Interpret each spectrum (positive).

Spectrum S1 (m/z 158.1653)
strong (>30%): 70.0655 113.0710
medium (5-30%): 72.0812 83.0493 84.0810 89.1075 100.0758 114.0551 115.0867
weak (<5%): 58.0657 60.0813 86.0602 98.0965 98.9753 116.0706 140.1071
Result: Likely formula C8H19N3 ([M+H]+, ion C8H20N3+). Class: Organonitrogen compounds. (p = 0.90). RT 0.2 min.
Chance of each structure for C8H19N3 [M+H]+: NCC=CCNCCCCN (in silico): 0.12; CNCCCNCC=CCN (in silico): 0.03; something else: 0.85
Peak formulas, by exact mass: 58.0657 = C3H8N+; 70.0655 = C4H8N+; 72.0812 = C4H10N+; 84.0810 = C5H10N+; 89.1075 = C4H13N2+; 98.0965 = C6H12N+

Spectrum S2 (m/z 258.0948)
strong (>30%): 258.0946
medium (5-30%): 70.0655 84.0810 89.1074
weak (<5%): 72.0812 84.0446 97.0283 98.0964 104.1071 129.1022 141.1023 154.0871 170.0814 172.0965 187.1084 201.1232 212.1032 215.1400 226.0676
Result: Composition C9H17NNaO6+; not identified further. This ion alone may not settle the call. (p = 0.93). RT 0.3 min.
Peak formulas, by exact mass: 70.0655 = C4H8N+; 72.0812 = C4H10N+; 84.0446 = C4H6NO+; 84.0810 = C5H10N+; 98.0964 = C6H12N+; 104.1071 = C5H14NO+; 154.0871 = C8H12NO2+; 170.0814 = C8H12NO3+; 172.0965 = C8H14NO3+; 258.0946 = precursor

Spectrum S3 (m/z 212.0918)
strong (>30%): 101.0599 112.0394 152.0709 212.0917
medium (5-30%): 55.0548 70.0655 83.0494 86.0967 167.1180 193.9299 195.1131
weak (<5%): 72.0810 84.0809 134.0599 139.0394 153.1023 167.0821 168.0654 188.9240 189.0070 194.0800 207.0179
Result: Likely formula C10H13NO4 ([M+H]+, ion C10H14NO4+). (p = 0.82). RT 0.4 min.
Peak formulas, by exact mass: 55.0548 = C4H7+; 70.0655 = C4H8N+; 83.0494 = C5H7O+; 101.0599 = C5H9O2+; 112.0394 = C5H6NO2+; 134.0599 = C8H8NO+; 139.0394 = C7H7O3+; 152.0709 = C8H10NO2+; 168.0654 = C8H10NO3+; 212.0917 = precursor

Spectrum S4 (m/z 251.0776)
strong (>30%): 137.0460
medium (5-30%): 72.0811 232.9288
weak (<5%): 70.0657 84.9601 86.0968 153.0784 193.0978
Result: Composition C10H11N4O4+; not identified further. (p = 0.95). RT 0.5 min.
Chance of each structure: Inosine, O=c1nc[nH]c2c1ncn2C1OC(CO)C(O)C1O as [M+H-H2O]+: 0.30; 3-hydroxy-5-(6-oxo-1H-purin-9-yl)oxolane-2-carbaldehyde, O=CC1OC(n2cnc3c(O)ncnc32)CC1O as [M+H]+ (in silico): 0.08; O=c1[nH]cnc2c1ncn2C1OC(CO)=CC1O as [M+H]+: 0.07; O=c1[nH]cnc2c1ncn2C1OC(CO)C2OC21 as [M+H]+: 0.03; something else: 0.52
Peak formulas, by exact mass: 137.0460 = C5H5N4O+

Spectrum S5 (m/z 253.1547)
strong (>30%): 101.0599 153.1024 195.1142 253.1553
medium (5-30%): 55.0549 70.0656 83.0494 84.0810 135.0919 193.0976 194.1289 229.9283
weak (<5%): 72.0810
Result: Composition C13H21N2O3+; not identified further. (p = 0.97). RT 0.6 min.
Peak formulas, by exact mass: 55.0549 = C4H7+; 70.0656 = C4H8N+; 72.0810 = C4H10N+; 83.0494 = C5H7O+; 84.0810 = C5H10N+; 101.0599 = C5H9O2+; 135.0919 = C8H11N2+; 153.1024 = C8H13N2O+; 193.0976 = C10H13N2O2+; 253.1553 = precursor

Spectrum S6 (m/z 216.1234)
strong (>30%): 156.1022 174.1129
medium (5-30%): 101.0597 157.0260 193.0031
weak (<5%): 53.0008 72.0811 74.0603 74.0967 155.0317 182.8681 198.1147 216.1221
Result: Likely formula C10H17NO4 ([M+H]+, ion C10H18NO4+). (p = 0.84). RT 1.0 min.
Peak formulas, by exact mass: 101.0597 = C5H9O2+; 156.1022 = C8H14NO2+; 174.1129 = C8H16NO3+; 216.1221 = precursor

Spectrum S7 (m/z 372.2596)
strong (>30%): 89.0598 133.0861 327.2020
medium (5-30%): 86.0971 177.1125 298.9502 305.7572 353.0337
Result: Likely formula C16H34O8 ([M+NH4]+, ion C16H38NO8+). Class: Organooxygen compounds. (p = 0.93). RT 2.2 min.
Chance of each structure for C16H34O8 [M+NH4]+: CCOCCOCCOCCOCCOCCOCCOCCO: 0.20; something else: 0.80
Peak formulas, by exact mass: 89.0598 = C4H9O2+; 133.0861 = C6H13O3+; 177.1125 = C8H17O4+; 327.2020 = C14H31O8+

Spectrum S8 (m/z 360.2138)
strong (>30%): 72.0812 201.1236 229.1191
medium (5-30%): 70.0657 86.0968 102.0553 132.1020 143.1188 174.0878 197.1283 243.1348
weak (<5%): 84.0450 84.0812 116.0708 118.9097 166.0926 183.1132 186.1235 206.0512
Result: Likely formula C16H29N3O6 ([M+H]+, ion C16H30N3O6+). (p = 0.99). RT 2.4 min.
Peak formulas, by exact mass: 70.0657 = C4H8N+; 72.0812 = C4H10N+; 84.0450 = C4H6NO+; 84.0812 = C5H10N+; 86.0968 = C5H12N+; 102.0553 = C4H8NO2+; 132.1020 = C6H14NO2+; 143.1188 = C7H15N2O+; 174.0878 = C6H12N3O3+; 186.1235 = C8H16N3O2+; 197.1283 = C10H17N2O2+; 201.1236 = C9H17N2O3+; 229.1191 = C10H17N2O4+; 243.1348 = C11H19N2O4+

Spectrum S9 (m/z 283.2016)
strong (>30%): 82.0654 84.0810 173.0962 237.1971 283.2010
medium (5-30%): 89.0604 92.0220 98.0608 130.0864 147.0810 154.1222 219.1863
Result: Composition C15H27N2O3+; not identified further. (p = 0.96). RT 2.6 min.
Peak formulas, by exact mass: 82.0654 = C5H8N+; 84.0810 = C5H10N+; 98.0608 = C5H8NO+; 130.0864 = C6H12NO2+; 147.0810 = C10H11O+; 154.1222 = C9H16NO+; 173.0962 = C12H13O+; 219.1863 = C14H23N2+; 237.1971 = C14H25N2O+; 283.2010 = precursor

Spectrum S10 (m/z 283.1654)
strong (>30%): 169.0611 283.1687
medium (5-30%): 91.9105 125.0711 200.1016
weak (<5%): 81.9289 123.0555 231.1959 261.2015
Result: Composition C14H23N2O4+; not identified further. This ion alone may not settle the call. (p = 0.91). RT 2.8 min.
Peak formulas, by exact mass: 123.0555 = C6H7N2O+; 125.0711 = C6H9N2O+; 169.0611 = C7H9N2O3+; 283.1687 = precursor

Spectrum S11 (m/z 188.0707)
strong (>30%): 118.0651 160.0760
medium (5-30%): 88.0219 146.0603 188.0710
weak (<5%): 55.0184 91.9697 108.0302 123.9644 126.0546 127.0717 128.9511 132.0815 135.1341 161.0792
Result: Composition C11H10NO2+; not identified further. (p = 1.00). RT 2.8 min.
Peak formulas, by exact mass: 118.0651 = C8H8N+; 132.0815 = C9H10N+; 146.0603 = C9H8NO+; 160.0760 = C10H10NO+; 188.0710 = precursor

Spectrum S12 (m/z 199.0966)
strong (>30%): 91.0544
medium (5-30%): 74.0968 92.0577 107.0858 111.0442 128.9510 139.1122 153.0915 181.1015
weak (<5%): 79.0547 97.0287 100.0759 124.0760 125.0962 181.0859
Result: Likely formula C10H14O4 ([M+H]+, ion C10H15O4+). (p = 0.91). RT 2.8 min.
Peak formulas, by exact mass: 91.0544 = C7H7+; 107.0858 = C8H11+; 111.0442 = C6H7O2+; 153.0915 = C9H13O2+

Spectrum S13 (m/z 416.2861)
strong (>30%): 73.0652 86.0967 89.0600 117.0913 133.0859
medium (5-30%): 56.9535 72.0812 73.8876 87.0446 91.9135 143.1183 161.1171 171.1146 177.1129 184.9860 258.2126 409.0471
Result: Composition C18H42NO9+; not identified further. Class: Organooxygen compounds. (p = 1.00). RT 3.1 min.
Peak formulas, by exact mass: 73.0652 = C4H9O+; 87.0446 = C4H7O2+; 89.0600 = C4H9O2+; 117.0913 = C6H13O2+; 133.0859 = C6H13O3+; 161.1171 = C8H17O3+; 177.1129 = C8H17O4+

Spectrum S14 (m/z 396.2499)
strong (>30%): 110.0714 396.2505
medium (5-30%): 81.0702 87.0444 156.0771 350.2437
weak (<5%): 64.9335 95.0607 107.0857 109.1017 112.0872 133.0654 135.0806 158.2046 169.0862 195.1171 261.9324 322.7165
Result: Likely formula C20H33N3O5 ([M+H]+, ion C20H34N3O5+). (p = 0.95). RT 3.4 min.
Chance of each structure for C20H33N3O5 [M+H]+: O=C(O)CCCCCCCCCCCCC(=O)NC(Cc1cnc[nH]1)C(=O)O (in silico): 0.20; something else: 0.80
Peak formulas, by exact mass: 81.0702 = C6H9+; 87.0444 = C4H7O2+; 95.0607 = C5H7N2+; 107.0857 = C8H11+; 109.1017 = C8H13+; 110.0714 = C5H8N3+; 112.0872 = C5H10N3+; 133.0654 = C9H9O+; 135.0806 = C9H11O+; 156.0771 = C6H10N3O2+; 169.0862 = C9H13O3+; 195.1171 = C15H15+; 350.2437 = C19H32N3O3+; 396.2505 = precursor

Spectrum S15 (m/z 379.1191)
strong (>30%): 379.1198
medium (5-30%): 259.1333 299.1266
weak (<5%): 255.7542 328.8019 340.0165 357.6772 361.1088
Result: Likely formula C17H24O6S ([M+Na]+, ion C17H24NaO6S+). This ion alone may not settle the call. (p = 0.91). RT 3.5 min.
Peak formulas, by exact mass: 299.1266 = C16H20NaO4+; 361.1088 = C17H22NaO5S+; 379.1198 = precursor

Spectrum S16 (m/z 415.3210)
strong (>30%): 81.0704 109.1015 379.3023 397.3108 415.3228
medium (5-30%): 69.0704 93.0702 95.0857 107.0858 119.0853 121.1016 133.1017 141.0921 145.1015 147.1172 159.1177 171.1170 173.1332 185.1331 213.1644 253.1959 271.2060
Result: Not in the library, but it fragments like 7-Oxocholesterol (CC(C)CCCC(C)C1CCC2C3C(=O)C=C4CC(O)CCC4(C)C3CCC12C) offset by +13.9793 = +O -H2. Likely C27H42O3, observed as [M+H]+. The scaffold is a hypothesis. RT 3.6 min.
Peak formulas, by exact mass: 69.0704 = C5H9+; 81.0704 = C6H9+; 93.0702 = C7H9+; 95.0857 = C7H11+; 107.0858 = C8H11+; 109.1015 = C8H13+; 119.0853 = C9H11+; 121.1016 = C9H13+; 133.1017 = C10H13+; 145.1015 = C11H13+; 147.1172 = C11H15+; 159.1177 = C12H15+; 171.1170 = C13H15+; 173.1332 = C13H17+; 185.1331 = C14H17+; 213.1644 = C16H21+; 253.1959 = C19H25+; 271.2060 = C19H27O+; 397.3108 = C27H41O2+; 415.3228 = precursor

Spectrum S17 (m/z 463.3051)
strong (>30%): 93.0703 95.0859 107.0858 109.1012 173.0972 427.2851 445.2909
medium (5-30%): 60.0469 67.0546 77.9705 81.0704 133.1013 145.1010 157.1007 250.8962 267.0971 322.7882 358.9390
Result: Composition C27H43O6+; not identified further. (p = 0.99). RT 3.8 min.
Peak formulas, by exact mass: 67.0546 = C5H7+; 81.0704 = C6H9+; 93.0703 = C7H9+; 95.0859 = C7H11+; 107.0858 = C8H11+; 109.1012 = C8H13+; 133.1013 = C10H13+; 145.1010 = C11H13+; 157.1007 = C12H13+; 173.0972 = C12H13O+; 427.2851 = C27H39O4+

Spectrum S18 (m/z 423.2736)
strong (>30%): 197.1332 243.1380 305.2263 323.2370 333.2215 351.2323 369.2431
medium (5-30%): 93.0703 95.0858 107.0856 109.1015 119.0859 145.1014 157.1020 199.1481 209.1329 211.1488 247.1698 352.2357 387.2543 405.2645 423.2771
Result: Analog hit: 3a-7,12-diketo-cholanic-acid | CC(CCC(=O)O)C1CCC2C3C(=O)CC4CC(O)CCC4(C)C3CC(=O)C12C | [M+H]+ | delta +18.0106 | +H2O. That gives C24H39O6+. Reads as water added: a hydrated form, or a less dehydrated ion of the same compound. The link is tentative. RT 4.0 min.
Peak formulas, by exact mass: 93.0703 = C7H9+; 95.0858 = C7H11+; 107.0856 = C8H11+; 109.1015 = C8H13+; 119.0859 = C9H11+; 145.1014 = C11H13+; 157.1020 = C12H13+; 197.1332 = C15H17+; 199.1481 = C15H19+; 209.1329 = C16H17+; 211.1488 = C16H19+; 247.1698 = C16H23O2+; 305.2263 = C23H29+; 323.2370 = C23H31O+; 333.2215 = C24H29O+; 351.2323 = C24H31O2+; 369.2431 = C24H33O3+; 387.2543 = C24H35O4+; 405.2645 = C24H37O5+; 423.2771 = precursor

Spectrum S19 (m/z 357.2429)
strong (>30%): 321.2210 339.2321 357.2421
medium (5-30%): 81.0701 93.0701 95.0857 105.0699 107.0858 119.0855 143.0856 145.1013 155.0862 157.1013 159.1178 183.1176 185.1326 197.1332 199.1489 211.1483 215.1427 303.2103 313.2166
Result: Level 3: related to the [M+H-H2O]+ ion of Gitoxigenin, CC12CCC(O)CC1CCC1C2CCC2(C)C(C3=CC(=O)OC3)C(O)CC12O, with -O (-15.9949 Da). Ion formula C23H33O3+. Treat the relationship as a lead only. RT 4.1 min.
Peak formulas, by exact mass: 81.0701 = C6H9+; 93.0701 = C7H9+; 95.0857 = C7H11+; 105.0699 = C8H9+; 107.0858 = C8H11+; 119.0855 = C9H11+; 143.0856 = C11H11+; 145.1013 = C11H13+; 155.0862 = C12H11+; 157.1013 = C12H13+; 159.1178 = C12H15+; 183.1176 = C14H15+; 185.1326 = C14H17+; 197.1332 = C15H17+; 199.1489 = C15H19+; 211.1483 = C16H19+; 303.2103 = C23H27+; 321.2210 = C23H29O+; 339.2321 = C23H31O2+; 357.2421 = precursor

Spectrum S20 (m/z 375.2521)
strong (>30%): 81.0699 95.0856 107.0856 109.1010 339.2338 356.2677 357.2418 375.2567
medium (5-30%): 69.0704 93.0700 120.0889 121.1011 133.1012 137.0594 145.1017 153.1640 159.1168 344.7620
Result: Composition C23H35O4+; not identified further. (p = 1.00). RT 4.2 min.
Peak formulas, by exact mass: 69.0704 = C5H9+; 81.0699 = C6H9+; 93.0700 = C7H9+; 95.0856 = C7H11+; 107.0856 = C8H11+; 109.1010 = C8H13+; 121.1011 = C9H13+; 133.1012 = C10H13+; 137.0594 = C8H9O2+; 145.1017 = C11H13+; 153.1640 = C11H21+; 159.1168 = C12H15+; 339.2338 = C23H31O2+; 357.2418 = C23H33O3+; 375.2567 = precursor

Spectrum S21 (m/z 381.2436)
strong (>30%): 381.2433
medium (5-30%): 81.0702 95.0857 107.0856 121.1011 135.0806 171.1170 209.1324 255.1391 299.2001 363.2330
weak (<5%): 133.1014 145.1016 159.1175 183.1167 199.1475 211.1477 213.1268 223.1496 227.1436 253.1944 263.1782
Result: Best ion formula, uncertain: C25H33O3+. (p = 0.88). RT 4.2 min.
Peak formulas, by exact mass: 81.0702 = C6H9+; 95.0857 = C7H11+; 107.0856 = C8H11+; 121.1011 = C9H13+; 133.1014 = C10H13+; 135.0806 = C9H11O+; 145.1016 = C11H13+; 159.1175 = C12H15+; 171.1170 = C13H15+; 183.1167 = C14H15+; 199.1475 = C15H19+; 209.1324 = C16H17+; 211.1477 = C16H19+; 213.1268 = C15H17O+; 223.1496 = C17H19+; 227.1436 = C16H19O+; 253.1944 = C19H25+; 255.1391 = C17H19O2+; 299.2001 = C20H27O2+; 363.2330 = C25H31O2+; 381.2433 = precursor

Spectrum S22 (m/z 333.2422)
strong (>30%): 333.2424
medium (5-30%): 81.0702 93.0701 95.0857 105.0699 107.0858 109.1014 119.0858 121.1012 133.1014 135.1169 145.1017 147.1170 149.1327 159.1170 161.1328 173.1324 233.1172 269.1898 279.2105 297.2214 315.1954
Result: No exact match. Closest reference: FA 20:5 ethyl ester ([M+H]+ 331.2632), shifted by +1.9793 (+O -CH2). So [M+H]+ of C21H32O3. The scaffold is a hypothesis. RT 4.2 min.
Peak formulas, by exact mass: 81.0702 = C6H9+; 93.0701 = C7H9+; 95.0857 = C7H11+; 105.0699 = C8H9+; 107.0858 = C8H11+; 109.1014 = C8H13+; 119.0858 = C9H11+; 121.1012 = C9H13+; 133.1014 = C10H13+; 135.1169 = C10H15+; 145.1017 = C11H13+; 147.1170 = C11H15+; 149.1327 = C11H17+; 159.1170 = C12H15+; 161.1328 = C12H17+; 173.1324 = C13H17+; 269.1898 = C19H25O+; 333.2424 = precursor

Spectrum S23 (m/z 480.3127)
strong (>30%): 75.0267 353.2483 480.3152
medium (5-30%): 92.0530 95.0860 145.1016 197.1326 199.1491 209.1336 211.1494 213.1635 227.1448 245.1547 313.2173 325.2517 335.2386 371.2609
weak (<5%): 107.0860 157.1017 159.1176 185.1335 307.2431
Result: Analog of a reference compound (CSCCNC1CCC2(C)C(C1)CC(O)C1C2CC(O)C2(C)C(C(C)CCC(=O)O)CCC12); mass difference -2.0157, -H2. That gives C27H45NO4S ([M+H]+). Treat the relationship as a lead only. RT 4.4 min.
Peak formulas, by exact mass: 75.0267 = C3H7S+; 92.0530 = C3H10NS+; 95.0860 = C7H11+; 107.0860 = C8H11+; 145.1016 = C11H13+; 157.1017 = C12H13+; 159.1176 = C12H15+; 185.1335 = C14H17+; 197.1326 = C15H17+; 199.1491 = C15H19+; 209.1336 = C16H17+; 211.1494 = C16H19+; 213.1635 = C16H21+; 245.1547 = C16H21O2+; 335.2386 = C24H31O+; 353.2483 = C24H33O2+; 480.3152 = precursor

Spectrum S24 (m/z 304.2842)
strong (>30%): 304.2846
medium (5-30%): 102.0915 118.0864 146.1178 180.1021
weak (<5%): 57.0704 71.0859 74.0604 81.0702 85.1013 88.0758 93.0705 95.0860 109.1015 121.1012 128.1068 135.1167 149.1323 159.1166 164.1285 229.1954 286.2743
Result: Likely formula C17H37NO3 ([M+H]+, ion C17H38NO3+). (p = 0.91). RT 4.6 min.
Chance of each structure for C17H37NO3 [M+H]+: 2-[3-decoxypropyl(2-hydroxyethyl)amino]ethanol, CCCCCCCCCCOCCCN(CCO)CCO: 0.35; 2-[2-hydroxyethyl-[3-(8-methylnonoxy)propyl]amino]ethanol, CC(C)CCCCCCCOCCCN(CCO)CCO: 0.09; something else: 0.56
Peak formulas, by exact mass: 57.0704 = C4H9+; 71.0859 = C5H11+; 74.0604 = C3H8NO+; 85.1013 = C6H13+; 102.0915 = C5H12NO+; 118.0864 = C5H12NO2+; 146.1178 = C7H16NO2+; 149.1323 = C11H17+; 164.1285 = C7H18NO3+; 304.2846 = precursor

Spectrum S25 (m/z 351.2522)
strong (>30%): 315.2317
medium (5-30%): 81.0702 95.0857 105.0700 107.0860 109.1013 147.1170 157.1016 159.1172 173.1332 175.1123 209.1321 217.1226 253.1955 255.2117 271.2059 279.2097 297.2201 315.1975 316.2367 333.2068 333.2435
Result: Likely formula C21H34O4 ([M+H]+, ion C21H35O4+). Class: Steroids and steroid derivatives. (p = 0.94). RT 4.8 min.
Chance of each structure for C21H34O4 [M+H]+: Pregnanetriolone, CC(O)C1(O)CCC2C3CCC4CC(O)CCC4(C)C3C(=O)CC21C: 0.24; Tetrahydrocorticosterone, CC12CC(O)C3C(CCC4CC(O)CCC43C)C1CCC2C(=O)CO: 0.22; CC(O)C1C(O)CC2C3CCC4CC(O)CCC4(C)C3C(=O)CC21C: 0.05; CC(=O)C1CCC2C3CCC4CC(O)CCC4(C)C3C(O)C(O)C12C: 0.04; something else: 0.45
Peak formulas, by exact mass: 81.0702 = C6H9+; 95.0857 = C7H11+; 105.0700 = C8H9+; 107.0860 = C8H11+; 109.1013 = C8H13+; 147.1170 = C11H15+; 157.1016 = C12H13+; 159.1172 = C12H15+; 173.1332 = C13H17+; 175.1123 = C12H15O+; 253.1955 = C19H25+; 255.2117 = C19H27+; 271.2059 = C19H27O+; 315.2317 = C21H31O2+; 333.2435 = C21H33O3+

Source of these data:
Source: Rattus norvegicus
Acquired on: Q Exactive
Preparation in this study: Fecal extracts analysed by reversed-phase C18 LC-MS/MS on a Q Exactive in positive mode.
Material: feces
Setting: chronic disruption of rhythms
Treatment: prebiotic diet
Dataset: ONR Primary - Rat - fecal
